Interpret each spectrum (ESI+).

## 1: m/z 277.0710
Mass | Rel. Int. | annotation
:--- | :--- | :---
259.0605 | 100.0 | C14H11O5+
231.0661 | 55.6 | C13H11O4+
203.0702 | 12.3 | C12H11O3+
241.0494 | 5.9 | C14H9O4+
213.0541 | 5.2 | C13H9O3+
191.0333 | 3.8 | 
175.0771 | 3.2 | 
-> Ion C14H13O6+, likely [M+H]+ of C14H12O6; structure open. Estimated probability 0.92. Retention time: 47 s.

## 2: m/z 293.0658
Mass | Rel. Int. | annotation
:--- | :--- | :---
105.0331 | 100.0 | C7H5O+
117.0701 | 98.9 | C9H9+
115.0543 | 76.4 | C9H7+
91.0548 | 70.1 | C7H7+
173.0605 | 31.1 | C11H9O2+
145.0643 | 26.2 | C10H9O+
77.0396 | 19.6 | C6H5+
161.0209 | 18.6 | 
127.0532 | 14.1 | C10H7+
116.0622 | 12.0 | 
201.0546 | 11.1 | C12H9O3+
69.0349 | 10.4 | C4H5O+
131.0497 | 9.3 | C9H7O+
43.0160 | 8.9 | C2H3O+
-> Ion C14H13O7+, likely [M+H]+ of C14H12O7; structure open. Estimated probability 0.96. Retention time: 39 s.

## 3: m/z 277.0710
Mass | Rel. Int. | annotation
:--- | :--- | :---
259.0603 | 100.0 | C14H11O5+
231.0660 | 69.5 | C13H11O4+
203.0698 | 23.5 | C12H11O3+
241.0510 | 10.6 | C14H9O4+
277.0700 | 7.9 | C14H13O6+ precursor
159.0820 | 6.1 | 
163.0397 | 5.8 | C9H7O3+
187.0248 | 5.0 | C7H7O6+
179.0321 | 4.3 | C9H7O4+
194.0334 | 3.4 | 
185.0657 | 3.3 | 
131.0858 | 3.1 | 
147.0778 | 3.0 | 
-> Ion C14H13O6+, likely [M+H]+ of C14H12O6; structure open. Estimated probability 0.90. Retention time: 52 s.

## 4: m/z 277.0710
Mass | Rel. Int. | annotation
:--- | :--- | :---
259.0606 | 100.0 | C14H11O5+
231.0661 | 50.6 | C13H11O4+
203.0707 | 18.2 | C12H11O3+
175.0762 | 7.2 | C11H11O2+
213.0549 | 5.8 | C13H9O3+
-> Ion C14H13O6+, likely [M+H]+ of C14H12O6; structure open. Estimated probability 0.92. Retention time: 49 s.

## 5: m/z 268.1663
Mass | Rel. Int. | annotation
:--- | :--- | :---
209.1284 | 100.0 | C11H17N2O2+
226.1551 | 23.4 | C11H20N3O2+
84.0803 | 22.9 | C5H10N+
70.0644 | 12.1 | C4H8N+
126.0911 | 6.1 | C7H12NO+
69.0439 | 5.5 | C3H5N2+
125.0705 | 3.8 | 
153.1031 | 3.3 | 
-> Ion C13H22N3O3+, likely [M+H]+ of C13H21N3O3; structure open. Class: Carboxylic acids and derivatives. Estimated probability 0.93. Retention time: 43 s.
Ranked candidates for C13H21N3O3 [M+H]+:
  21% CC(=O)NCCCCC1NC(=O)C2CCCN2C1=O (in silico)
  79% not listed

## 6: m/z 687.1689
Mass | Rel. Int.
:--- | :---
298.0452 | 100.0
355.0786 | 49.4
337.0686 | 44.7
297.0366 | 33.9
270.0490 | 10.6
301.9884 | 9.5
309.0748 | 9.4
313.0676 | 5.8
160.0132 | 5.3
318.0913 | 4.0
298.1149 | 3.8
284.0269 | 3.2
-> No confident match or formula. Retention time: 56 s.

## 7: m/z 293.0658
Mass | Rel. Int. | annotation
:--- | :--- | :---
229.0492 | 100.0 | C13H9O4+
173.0597 | 59.4 | C11H9O2+
201.0549 | 39.7 | C12H9O3+
117.0702 | 17.1 | C9H9+
257.0442 | 13.3 | C14H9O5+
145.0643 | 6.5 | C10H9O+
231.0665 | 5.5 | C13H11O4+
175.0766 | 4.8 | C11H11O2+
191.0714 | 4.6 | C11H11O3+
203.0695 | 4.6 | C12H11O3+
41.0376 | 4.0 | 
135.0428 | 3.9 | 
115.0554 | 3.6 | 
119.0866 | 3.6 | 
-> Ion C14H13O7+, likely [M+H]+ of C14H12O7; structure open. Estimated probability 0.97. Retention time: 39 s.

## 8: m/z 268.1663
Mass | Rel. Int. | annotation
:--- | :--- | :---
209.1283 | 100.0 | C11H17N2O2+
268.1654 | 82.1 | C13H22N3O3+ precursor
226.1550 | 47.6 | C11H20N3O2+
70.0642 | 8.1 | C4H8N+
143.1188 | 5.7 | C7H15N2O+
74.0243 | 4.9 | C2H4NO2+
84.0828 | 4.1 | 
-> Ion C13H22N3O3+, likely [M+H]+ of C13H21N3O3; structure open. Class: Carboxylic acids and derivatives. Estimated probability 0.93. Retention time: 43 s.
Ranked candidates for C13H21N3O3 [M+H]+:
  21% CC(=O)NCCCCC1NC(=O)C2CCCN2C1=O (in silico)
  79% not listed

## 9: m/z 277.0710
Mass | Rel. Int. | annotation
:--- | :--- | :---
259.0608 | 100.0 | C14H11O5+
175.0760 | 79.4 | C11H11O2+
203.0704 | 69.2 | C12H11O3+
231.0654 | 65.8 | C13H11O4+
213.0547 | 40.6 | C13H9O3+
191.0335 | 27.9 | C10H7O4+
147.0805 | 21.6 | C10H11O+
157.0634 | 19.7 | C11H9O+
241.0509 | 18.9 | C14H9O4+
185.0587 | 18.8 | C12H9O2+
91.0551 | 9.6 | C7H7+
161.0628 | 9.5 | 
69.0338 | 9.4 | C4H5O+
133.0639 | 7.4 | C9H9O+
-> Ion C14H13O6+, likely [M+H]+ of C14H12O6; structure open. Estimated probability 0.96. Retention time: 49 s.

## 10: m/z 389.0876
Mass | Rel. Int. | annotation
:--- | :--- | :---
283.0621 | 100.0 | C16H11O5+
205.0502 | 64.3 | C11H9O4+
219.0298 | 62.8 | C11H7O5+
227.0707 | 62.3 | C14H11O3+
301.0706 | 50.2 | C16H13O6+
245.0800 | 44.9 | C14H13O4+
199.0762 | 41.1 | C13H11O2+
255.0668 | 34.0 | C15H11O4+
175.0405 | 20.8 | C10H7O3+
152.0612 | 16.8 | 
135.0407 | 13.6 | 
153.0687 | 13.0 | C12H9+
240.0416 | 12.1 | 
193.9681 | 11.0 | 
-> Ion C19H17O9+, likely [M+H]+ of C19H16O9; structure open. Estimated probability 0.90. Retention time: 81 s.

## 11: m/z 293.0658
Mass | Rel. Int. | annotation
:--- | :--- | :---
117.0706 | 100.0 | C9H9+
115.0556 | 89.1 | C9H7+
145.0654 | 61.4 | C10H9O+
105.0342 | 57.2 | C7H5O+
91.0555 | 50.6 | C7H7+
173.0610 | 47.8 | C11H9O2+
127.0544 | 16.5 | C10H7+
128.0622 | 16.0 | 
77.0391 | 13.9 | C6H5+
116.0628 | 11.5 | 
135.0444 | 8.2 | C8H7O2+
144.0592 | 8.0 | 
69.0340 | 6.9 | C4H5O+
161.0249 | 6.8 | 
-> Ion C14H13O7+, likely [M+H]+ of C14H12O7; structure open. Estimated probability 0.97. Retention time: 38 s.

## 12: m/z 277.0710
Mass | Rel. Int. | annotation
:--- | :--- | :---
259.0602 | 100.0 | C14H11O5+
231.0654 | 84.2 | C13H11O4+
203.0706 | 67.3 | C12H11O3+
175.0765 | 38.4 | C11H11O2+
185.0585 | 37.2 | C12H9O2+
213.0562 | 36.1 | C13H9O3+
191.0358 | 20.7 | 
241.0496 | 20.2 | C14H9O4+
151.0403 | 14.4 | C8H7O3+
129.0716 | 14.0 | 
41.0379 | 12.2 | C3H5+
147.0820 | 11.3 | 
157.0671 | 11.3 | 
119.0843 | 9.6 | 
-> Ion C14H13O6+, likely [M+H]+ of C14H12O6; structure open. Estimated probability 0.95. Retention time: 47 s.

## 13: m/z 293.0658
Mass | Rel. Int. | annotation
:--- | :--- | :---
229.0500 | 100.0 | C13H9O4+
173.0606 | 59.2 | C11H9O2+
201.0556 | 37.1 | C12H9O3+
257.0455 | 18.9 | C14H9O5+
117.0706 | 13.6 | C9H9+
145.0650 | 7.7 | C10H9O+
191.0718 | 6.7 | C11H11O3+
203.0700 | 6.3 | C12H11O3+
175.0759 | 4.5 | C11H11O2+
115.0560 | 3.4 | 
-> Ion C14H13O7+, likely [M+H]+ of C14H12O7; structure open. Estimated probability 0.99. Retention time: 37 s.

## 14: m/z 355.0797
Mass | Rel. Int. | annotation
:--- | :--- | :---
298.0447 | 100.0 | 
270.0468 | 13.7 | 
297.0382 | 10.3 | C16H9O6+
309.0770 | 9.2 | C18H13O5+
271.0509 | 7.8 | 
294.0468 | 6.1 | 
280.0351 | 5.1 | 
131.0701 | 3.9 | 
180.9810 | 3.7 | 
295.0254 | 3.6 | 
239.0314 | 3.3 | 
337.0670 | 3.1 | 
-> Composition C19H15O7+; not identified further. Estimated probability 0.94. Retention time: 57 s.

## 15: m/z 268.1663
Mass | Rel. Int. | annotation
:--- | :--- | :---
268.1662 | 100.0 | C13H22N3O3+ precursor
209.1286 | 62.4 | C11H17N2O2+
226.1541 | 36.7 | C11H20N3O2+
191.0332 | 6.9 | 
98.9738 | 4.8 | 
174.9931 | 4.4 | 
250.1596 | 3.7 | 
232.1498 | 2.5 | 
176.1075 | 2.5 | C11H14NO+
217.9963 | 2.0 | 
-> Ion C13H22N3O3+, likely [M+H]+ of C13H21N3O3; structure open. Class: Carboxylic acids and derivatives. Estimated probability 0.92. Retention time: 41 s.
Ranked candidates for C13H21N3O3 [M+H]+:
  21% CC(=O)NCCCCC1NC(=O)C2CCCN2C1=O (in silico)
  79% not listed

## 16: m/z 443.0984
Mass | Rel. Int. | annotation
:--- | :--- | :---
425.0850 | 100.0 | C22H17O9+
399.0717 | 52.9 | C20H15O9+
315.0511 | 46.7 | C16H11O7+
381.0629 | 46.0 | C20H13O8+
357.0591 | 40.0 | C18H13O8+
371.0795 | 39.0 | C19H15O8+
287.0532 | 37.6 | C15H11O6+
443.0941 | 28.7 | C22H19O10+ precursor
341.0274 | 19.4 | C17H9O8+
329.0620 | 17.3 | C17H13O7+
415.1072 | 17.1 | 
191.0327 | 16.9 | C10H7O4+
69.0326 | 16.8 | C4H5O+
353.0648 | 11.6 | C19H13O7+
-> Ion C22H19O10+, likely [M+H]+ of C22H18O10; structure open. Estimated probability 0.95. Retention time: 83 s.

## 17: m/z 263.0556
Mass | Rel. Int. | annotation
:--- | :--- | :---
179.0342 | 100.0 | C9H7O4+
263.0560 | 74.2 | C13H11O6+ precursor
85.0280 | 52.1 | C4H5O2+
151.0390 | 50.5 | C8H7O3+
43.0178 | 44.8 | C2H3O+
221.0451 | 32.2 | C11H9O5+
235.0605 | 29.8 | C12H11O5+
193.0496 | 21.1 | C10H9O4+
205.0129 | 10.4 | 
120.0805 | 7.5 | 
154.0149 | 6.9 | 
158.9524 | 4.4 | 
219.0433 | 4.3 | 
91.0576 | 4.2 | 
-> Ion C13H11O6+, likely [M+H]+ of C13H10O6; structure open. Estimated probability 0.90. Retention time: 53 s.
Ranked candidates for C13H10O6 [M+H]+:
  34% CC1=CC(=O)C(=Cc2c(O)cc(C)oc2=O)C(=O)O1
  6% Erubescenschromone A, CC1=CC(=O)C2(COc3cc(O)c(O)cc3C2=O)O1
  60% not listed

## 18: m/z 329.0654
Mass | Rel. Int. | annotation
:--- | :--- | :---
329.0656 | 100.0 | C17H13O7+ precursor
301.0709 | 37.9 | C16H13O6+
311.0529 | 18.3 | C17H11O6+
245.0452 | 10.0 | C13H9O5+
285.0722 | 7.8 | C16H13O5+
181.0637 | 7.5 | C13H9O+
273.0749 | 7.2 | C15H13O5+
188.0690 | 2.6 | 
-> Ion C17H13O7+, likely [M+H]+ of C17H12O7; structure open. Estimated probability 0.97. Retention time: 79 s.
Ranked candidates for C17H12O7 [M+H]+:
  35% Aflatoxin M1, COc1cc2c(c3oc(=O)c4c(c13)CCC4=O)C1(O)C=COC1O2
  4% Aflatoxin B1 exo-8,9-epoxide, COc1cc2c(c3oc(=O)c4c(c13)CCC4=O)C1C(O2)OC2OC21
  61% not listed

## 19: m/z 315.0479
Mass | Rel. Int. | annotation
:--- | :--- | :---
253.0488 | 100.0 | C13H10NaO4+
271.0574 | 39.3 | C13H12NaO5+
173.0205 | 15.7 | C8H6NaO3+
297.0382 | 5.5 | C14H10NaO6+
251.8796 | 3.3 | 
-> Ion C14H12NaO7+, likely [M+Na]+ of C14H12O7; structure open. Another ion of the same compound would help confirm this. Estimated probability 0.92. Retention time: 37 s.

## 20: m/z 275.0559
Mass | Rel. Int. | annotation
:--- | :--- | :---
219.0643 | 100.0 | C12H11O4+
247.0590 | 59.4 | C13H11O5+
191.0706 | 56.5 | C11H11O3+
257.0448 | 46.0 | C14H9O5+
275.0551 | 37.1 | C14H11O6+ precursor
229.0490 | 26.2 | C13H9O4+
231.0632 | 18.7 | C13H11O4+
205.0144 | 15.2 | 
201.0546 | 14.7 | C12H9O3+
213.0541 | 13.7 | C13H9O3+
173.0584 | 11.0 | C11H9O2+
175.0732 | 9.8 | C11H11O2+
69.0331 | 7.1 | C4H5O+
177.0581 | 6.3 | 
-> Ion C14H11O6+, likely [M+H]+ of C14H10O6; structure open. Estimated probability 0.71. Retention time: 81 s.
Ranked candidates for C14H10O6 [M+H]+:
  6% 3,4,8,9-tetrahydroxy-1-methylbenzo[c]chromen-6-one, Cc1cc(O)c(O)c2oc(=O)c3cc(O)c(O)cc3c12
  4% 3,4,9,10-tetrahydroxy-8-methylbenzo[c]chromen-6-one, Cc1cc2c(=O)oc3c(O)c(O)ccc3c2c(O)c1O
  4% 1,2,3-trihydroxy-6-methoxyxanthen-9-one, COc1ccc2c(=O)c3c(O)c(O)c(O)cc3oc2c1
  86% not listed

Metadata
Organism or sample type: Penicillium phoeniceum
MS platform: 6545 Q-TOF LC/MS
Extract: diluted in acetonitrile
Time: 11 days
Medium: CY90
Strain: CBS 249.31
Genotype: wild type
Data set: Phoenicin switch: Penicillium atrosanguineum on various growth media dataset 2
